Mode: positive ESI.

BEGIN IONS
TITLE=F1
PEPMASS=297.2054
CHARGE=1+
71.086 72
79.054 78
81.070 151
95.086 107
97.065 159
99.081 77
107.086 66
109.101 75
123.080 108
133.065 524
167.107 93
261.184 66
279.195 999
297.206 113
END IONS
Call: Composition C17H29O4+; not identified further. It comes off at 649 s.
Annotated peaks: 71.086 C5H11+ | 79.054 C6H7+ | 81.070 C6H9+ | 95.086 C7H11+ | 97.065 C6H9O+ | 99.081 C6H11O+ | 107.086 C8H11+ | 109.101 C8H13+ | 123.080 C8H11O+ | 133.065 C9H9O+ | 167.107 C10H15O2+ | 261.184 C17H25O2+ (loss of 2 H2O) | 279.195 C17H27O3+ (loss of H2O) | 297.206 C17H29O4+ precursor

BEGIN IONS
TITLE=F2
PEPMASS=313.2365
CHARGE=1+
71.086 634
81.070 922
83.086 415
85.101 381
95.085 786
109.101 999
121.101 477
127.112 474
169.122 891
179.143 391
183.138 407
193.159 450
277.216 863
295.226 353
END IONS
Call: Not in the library, but it fragments like FA 18:3;O offset by +18.0106 = +H2O. (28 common, 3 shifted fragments) Ion formula C18H33O4+. The formula is firmer than the structure. It comes off at 727 s.
Annotated peaks: 71.086 C5H11+ | 81.070 C6H9+ | 83.086 C6H11+ | 85.101 C6H13+ | 95.085 C7H11+ | 109.101 C8H13+ | 121.101 C9H13+ | 127.112 C8H15O+ | 169.122 C10H17O2+ | 179.143 C12H19O+ | 183.138 C11H19O2+ | 277.216 C18H29O2+ (loss of 2 H2O) | 295.226 C18H31O3+ (loss of H2O)

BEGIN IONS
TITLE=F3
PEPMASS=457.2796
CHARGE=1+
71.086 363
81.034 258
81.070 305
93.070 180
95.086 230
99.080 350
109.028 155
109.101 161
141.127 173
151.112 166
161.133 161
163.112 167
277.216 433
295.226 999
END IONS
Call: Composition C24H41O8+; not identified further. It comes off at 641 s.
Annotated peaks: 71.086 C5H11+ | 81.034 C5H5O+ | 81.070 C6H9+ | 93.070 C7H9+ | 95.086 C7H11+ | 99.080 C6H11O+ | 109.028 C6H5O2+ | 109.101 C8H13+ | 141.127 C9H17O+ | 151.112 C10H15O+ | 161.133 C12H17+ | 163.112 C11H15O+ | 277.216 C18H29O2+ | 295.226 C18H31O3+

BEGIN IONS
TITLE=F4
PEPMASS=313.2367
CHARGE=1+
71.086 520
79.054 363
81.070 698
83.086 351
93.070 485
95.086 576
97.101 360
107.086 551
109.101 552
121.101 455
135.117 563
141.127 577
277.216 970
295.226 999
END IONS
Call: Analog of FA 18:2;O; mass difference +15.9949, +O. 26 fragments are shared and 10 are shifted. That gives C18H32O4 ([M+H]+). Suggests an extra oxygen (hydroxylated or oxidized form). Treat the relationship as a lead only. It comes off at 645 s.
Annotated peaks: 71.086 C5H11+ | 79.054 C6H7+ | 81.070 C6H9+ | 83.086 C6H11+ | 93.070 C7H9+ | 95.086 C7H11+ | 97.101 C7H13+ | 107.086 C8H11+ | 109.101 C8H13+ | 121.101 C9H13+ | 135.117 C10H15+ | 277.216 C18H29O2+ (loss of 2 H2O) | 295.226 C18H31O3+ (loss of H2O)

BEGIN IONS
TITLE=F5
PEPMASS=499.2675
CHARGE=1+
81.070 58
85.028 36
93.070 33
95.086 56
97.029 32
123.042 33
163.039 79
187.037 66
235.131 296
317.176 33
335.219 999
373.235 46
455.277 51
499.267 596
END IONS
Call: C27H40NaO7+; most likely C27H40O7 as [M+Na]+. No structure assigned. It comes off at 663 s.
Annotated peaks: 81.070 C6H9+ | 95.086 C7H11+ | 163.039 C9H7O3+ | 187.037 C9H8NaO3+ | 235.131 C12H20NaO3+ | 335.219 C18H32NaO4+ | 373.235 C21H34NaO4+ | 455.277 C26H40NaO5+ (loss of CO2) | 499.267 C27H40NaO7+ precursor

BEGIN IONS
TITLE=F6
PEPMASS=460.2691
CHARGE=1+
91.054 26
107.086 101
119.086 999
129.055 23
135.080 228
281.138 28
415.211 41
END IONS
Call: Precursor ion composition C26H38NO6+; no structure assigned. It comes off at 672 s.
Annotated peaks: 107.086 C8H11+ | 119.086 C9H11+ | 135.080 C9H11O+ | 415.211 C24H31O6+ (loss of C2H7N)

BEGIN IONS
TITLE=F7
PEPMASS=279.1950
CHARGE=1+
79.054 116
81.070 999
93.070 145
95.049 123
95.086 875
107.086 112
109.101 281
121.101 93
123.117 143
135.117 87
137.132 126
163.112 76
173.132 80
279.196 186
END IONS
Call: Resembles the [M+H-H2O]+ spectrum of FA 17:2;O (m/z 265.2162); the precursor differs by +O -H2. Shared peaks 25, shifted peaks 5. That gives C17H27O3+. Probably CH2 oxidized to a carbonyl; the site is not known. The scaffold is a hypothesis. It comes off at 639 s.
Annotated peaks: 79.054 C6H7+ | 81.070 C6H9+ | 93.070 C7H9+ | 95.049 C6H7O+ | 95.086 C7H11+ | 107.086 C8H11+ | 109.101 C8H13+ | 121.101 C9H13+ | 123.117 C9H15+ | 135.117 C10H15+ | 137.132 C10H17+ | 163.112 C11H15O+ | 173.132 C13H17+ | 279.196 C17H27O3+ precursor

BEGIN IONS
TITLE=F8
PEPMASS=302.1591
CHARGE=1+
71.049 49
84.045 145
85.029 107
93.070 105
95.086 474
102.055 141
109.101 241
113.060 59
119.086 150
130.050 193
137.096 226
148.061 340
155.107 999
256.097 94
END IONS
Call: C14H24NO6+; most likely C14H23NO6 as [M+H]+. No structure assigned. It comes off at 625 s.
Annotated peaks: 71.049 C4H7O+ | 84.045 C4H6NO+ | 85.029 C4H5O2+ | 93.070 C7H9+ | 95.086 C7H11+ | 102.055 C4H8NO2+ | 109.101 C8H13+ | 113.060 C6H9O2+ | 119.086 C9H11+ | 130.050 C5H8NO3+ | 137.096 C9H13O+ | 148.061 C5H10NO4+ | 155.107 C9H15O2+

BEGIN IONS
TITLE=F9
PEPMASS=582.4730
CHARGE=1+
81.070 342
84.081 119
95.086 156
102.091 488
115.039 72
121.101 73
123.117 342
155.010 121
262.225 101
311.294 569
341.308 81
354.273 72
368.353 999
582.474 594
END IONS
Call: Composition C34H64NO6+; not identified further. It comes off at 749 s.
Annotated peaks: 81.070 C6H9+ | 84.081 C5H10N+ | 95.086 C7H11+ | 102.091 C5H12NO+ | 115.039 C5H7O3+ | 121.101 C9H13+ | 123.117 C9H15+ | 311.294 C20H39O2+ | 368.353 C23H46NO2+ | 582.474 C34H64NO6+ precursor

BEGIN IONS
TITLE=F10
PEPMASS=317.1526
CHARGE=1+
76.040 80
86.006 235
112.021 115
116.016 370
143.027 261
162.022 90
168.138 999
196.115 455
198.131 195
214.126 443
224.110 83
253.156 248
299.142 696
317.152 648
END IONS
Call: Best ion formula, uncertain: C14H25N2O4S+. It comes off at 736 s.
Annotated peaks: 76.040 C2H6NO2+ | 86.006 C3H4NS+ | 112.021 C5H6NS+ | 116.016 C4H6NOS+ | 143.027 C5H7N2OS+ | 162.022 C5H8NO3S+ | 168.138 C10H18NO+ | 196.115 C11H18NS+ | 198.131 C11H20NS+ | 214.126 C11H20NOS+ | 224.110 C12H18NOS+ (loss of C2H7NO3) | 253.156 C13H21N2O3+ (loss of CH4OS) | 299.142 C14H23N2O3S+ (loss of H2O) | 317.152 C14H25N2O4S+ precursor

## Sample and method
Species: Solanum lycopersicum
Mass spectrometer: Q Exactive
Study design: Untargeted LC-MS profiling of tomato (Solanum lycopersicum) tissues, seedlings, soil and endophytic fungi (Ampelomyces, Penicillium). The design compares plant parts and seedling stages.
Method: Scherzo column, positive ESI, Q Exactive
Extract: methanol-water (1:1)
Material: Seed
Project: Tomato Endophyte Positive Mode
